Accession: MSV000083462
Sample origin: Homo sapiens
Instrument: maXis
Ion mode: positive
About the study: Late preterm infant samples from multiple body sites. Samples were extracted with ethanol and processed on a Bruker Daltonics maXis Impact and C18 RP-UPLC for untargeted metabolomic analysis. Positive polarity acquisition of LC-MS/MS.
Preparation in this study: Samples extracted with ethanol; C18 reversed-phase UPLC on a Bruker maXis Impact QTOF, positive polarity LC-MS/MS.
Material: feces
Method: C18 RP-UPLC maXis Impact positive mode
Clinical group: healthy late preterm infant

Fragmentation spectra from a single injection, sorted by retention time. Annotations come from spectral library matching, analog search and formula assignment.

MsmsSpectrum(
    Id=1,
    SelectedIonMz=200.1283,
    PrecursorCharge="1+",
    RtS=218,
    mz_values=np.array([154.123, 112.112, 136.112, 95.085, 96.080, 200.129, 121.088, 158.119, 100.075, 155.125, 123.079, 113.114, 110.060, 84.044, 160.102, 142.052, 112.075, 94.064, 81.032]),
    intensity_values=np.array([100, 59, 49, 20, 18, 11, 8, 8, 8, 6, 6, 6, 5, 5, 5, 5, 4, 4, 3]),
    ann=["C9H16NO+ (CH2O2 lost)", "C7H14N+ (C3H4O3 lost)", "C9H14N+ (CH2O2 + H2O lost)", "C7H11+", "C6H10N+", "C10H18NO3+ (precursor)", "", "", "C5H10NO+", "", "C8H11O+ (C2H7NO2 lost)", "", "C6H8NO+ (C4H10O2 lost)", "C4H6NO+", "", "", "C6H10NO+ (C4H8O2 lost)", "C6H8N+", ""]
)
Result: Ion C10H18NO3+, likely [M+H]+ of C10H17NO3; structure open. (p = 0.97)

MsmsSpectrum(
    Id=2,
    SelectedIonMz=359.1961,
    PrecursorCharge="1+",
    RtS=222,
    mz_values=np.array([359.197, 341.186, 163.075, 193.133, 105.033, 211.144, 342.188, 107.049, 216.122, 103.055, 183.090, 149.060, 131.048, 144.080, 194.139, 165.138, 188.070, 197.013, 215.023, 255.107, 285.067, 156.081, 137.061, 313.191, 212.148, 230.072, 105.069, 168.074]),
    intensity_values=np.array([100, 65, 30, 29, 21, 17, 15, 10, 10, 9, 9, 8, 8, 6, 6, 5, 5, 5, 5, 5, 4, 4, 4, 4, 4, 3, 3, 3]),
    ann=["C20H27N2O4+ (precursor)", "C20H25N2O3+ (H2O lost)", "C10H11O2+", "C11H17N2O+", "C7H5O+", "C11H19N2O2+", "", "C7H7O+", "C10H18NO4+", "C8H7+", "C12H11N2+", "C9H9O2+", "C9H7O+", "C10H10N+", "", "C10H17N2+", "C11H10NO2+", "", "", "", "", "C11H10N+", "C8H9O2+", "C19H25N2O2+ (CH2O2 lost)", "", "", "C8H9+", ""]
)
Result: Ion C20H27N2O4+, likely [M+H]+ of C20H26N2O4; structure open. (p = 0.81)

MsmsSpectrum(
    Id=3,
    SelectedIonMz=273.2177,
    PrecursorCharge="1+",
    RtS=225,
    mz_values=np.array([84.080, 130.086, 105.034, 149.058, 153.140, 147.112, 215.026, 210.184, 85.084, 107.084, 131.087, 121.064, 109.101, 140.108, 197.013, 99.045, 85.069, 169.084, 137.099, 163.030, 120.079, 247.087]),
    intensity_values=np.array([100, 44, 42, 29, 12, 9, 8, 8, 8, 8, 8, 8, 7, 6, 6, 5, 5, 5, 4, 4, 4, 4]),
    ann=["C5H10N+", "C6H12NO2+", "", "", "", "C6H15N2O2+", "", "C13H24NO+ (CH5NO2 lost)", "", "", "", "", "C8H13+", "", "", "", "", "", "", "", "", ""]
)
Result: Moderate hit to Lys-C8:0, CCCCCCCC(=O)NC(CCCCN)C(=O)O; C14H28N2O3 as [M+H]+. The formula is firmer than the structure.

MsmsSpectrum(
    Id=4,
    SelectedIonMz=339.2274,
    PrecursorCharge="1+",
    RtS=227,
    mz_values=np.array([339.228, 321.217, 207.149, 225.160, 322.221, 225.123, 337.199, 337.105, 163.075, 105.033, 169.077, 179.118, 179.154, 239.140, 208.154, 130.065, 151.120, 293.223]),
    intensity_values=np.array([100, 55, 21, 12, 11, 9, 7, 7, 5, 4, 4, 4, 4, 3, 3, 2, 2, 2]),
    ann=["C18H31N2O4+ (precursor)", "C18H29N2O3+ (H2O lost)", "C12H19N2O+", "C12H21N2O2+", "", "C11H17N2O3+", "", "", "C10H11O2+", "C7H5O+", "C11H9N2+", "C10H15N2O+", "C11H19N2+", "C12H19N2O3+", "", "C9H8N+", "", ""]
)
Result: Ion formula probably C18H31N2O4+. (p = 0.84)

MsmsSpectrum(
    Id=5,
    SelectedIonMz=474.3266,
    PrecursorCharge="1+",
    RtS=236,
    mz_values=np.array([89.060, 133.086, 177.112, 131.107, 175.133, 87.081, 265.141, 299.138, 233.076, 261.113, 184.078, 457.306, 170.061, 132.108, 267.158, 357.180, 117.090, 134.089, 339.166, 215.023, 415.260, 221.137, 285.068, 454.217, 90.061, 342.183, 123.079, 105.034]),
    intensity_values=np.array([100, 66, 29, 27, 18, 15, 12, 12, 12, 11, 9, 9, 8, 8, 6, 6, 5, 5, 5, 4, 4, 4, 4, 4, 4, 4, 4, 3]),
    ann=["C4H9O2+", "C6H13O3+", "C8H17O4+", "C7H15O2+", "C9H19O3+", "C5H11O+", "", "", "", "", "", "", "C11H8NO+", "", "", "", "C6H13O2+", "", "", "", "", "C10H21O5+", "", "", "", "", "", ""]
)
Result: Ion C21H48NO10+, likely [M+NH4]+ of C21H44O10; structure open. Class: Organooxygen compounds. (p = 0.95).
Structure candidates for C21H44O10 [M+NH4]+, most likely first: CCCOCCOCCOCCOCCOCCOCCOCCOCCOCCO 30%; CC(C)OCCOCCOCCOCCOCCOCCOCCOCCOCCO 21%; CCCC(O)COCCOCCOCCOCCOCCOCCOCCOCCO 3%; none of these 46%

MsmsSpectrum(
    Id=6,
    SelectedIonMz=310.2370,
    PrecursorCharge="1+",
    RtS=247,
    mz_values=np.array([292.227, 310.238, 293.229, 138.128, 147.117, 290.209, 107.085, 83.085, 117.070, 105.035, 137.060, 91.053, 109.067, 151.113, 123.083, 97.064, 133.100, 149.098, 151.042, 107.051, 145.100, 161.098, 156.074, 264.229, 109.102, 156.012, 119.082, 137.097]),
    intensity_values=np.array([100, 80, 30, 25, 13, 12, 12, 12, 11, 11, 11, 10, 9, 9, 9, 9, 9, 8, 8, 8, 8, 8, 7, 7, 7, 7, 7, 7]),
    ann=["C18H30NO2+ (H2O lost)", "C18H32NO3+ (precursor)", "", "C9H16N+", "C11H15+", "", "C8H11+", "C6H11+", "C9H9+", "C7H5O+", "C8H9O2+", "C7H7+", "", "C10H15O+", "", "C6H9O+", "C10H13+", "", "", "", "C11H13+", "", "", "", "C8H13+", "", "", "C9H13O+"]
)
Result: The ion is C18H32NO3+. (p = 0.94)

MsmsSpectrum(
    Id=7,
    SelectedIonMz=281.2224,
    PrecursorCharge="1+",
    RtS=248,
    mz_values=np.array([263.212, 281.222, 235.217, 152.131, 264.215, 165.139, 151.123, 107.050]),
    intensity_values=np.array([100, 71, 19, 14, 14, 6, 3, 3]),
    ann=["C16H27N2O+ (H2O lost)", "C16H29N2O2+ (precursor)", "C15H27N2+ (CH2O2 lost)", "", "", "C10H17N2+", "", ""]
)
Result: Ion C16H29N2O2+, likely [M+H]+ of C16H28N2O2; structure open. (p = 0.99)

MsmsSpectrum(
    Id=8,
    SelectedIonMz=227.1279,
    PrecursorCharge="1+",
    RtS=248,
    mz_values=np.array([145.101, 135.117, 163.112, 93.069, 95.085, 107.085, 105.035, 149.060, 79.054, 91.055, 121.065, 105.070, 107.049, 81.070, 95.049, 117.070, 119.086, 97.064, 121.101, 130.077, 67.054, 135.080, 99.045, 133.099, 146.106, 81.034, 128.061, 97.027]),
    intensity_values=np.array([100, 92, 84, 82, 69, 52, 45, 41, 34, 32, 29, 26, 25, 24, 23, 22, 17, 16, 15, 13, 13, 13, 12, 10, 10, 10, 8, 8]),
    ann=["C11H13+ (CH6O4 lost)", "C10H15+ (C2H4O4 lost)", "C11H15O+ (CH2O2 + H2O lost)", "C7H9+", "C7H11+", "C8H11+", "", "C9H9O2+ (C3H10O2 lost)", "C6H7+", "C7H7+", "C8H9O+", "C8H9+", "C7H7O+", "C6H9+", "C6H7O+", "C9H9+", "C9H11+", "C6H9O+", "C9H13+", "", "C5H7+", "C9H11O+ (C3H8O3 lost)", "C5H7O2+", "", "", "", "", "C5H5O2+"]
)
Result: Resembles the [M+H]+ spectrum of Dihydroactinidiolide (CC1(C)CCCC2(C)OC(=O)C=C12, m/z 181.1223); the precursor differs by +CH2O2. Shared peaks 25, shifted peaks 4. Likely C12H18O4, observed as [M+H]+. The formula is firmer than the structure.
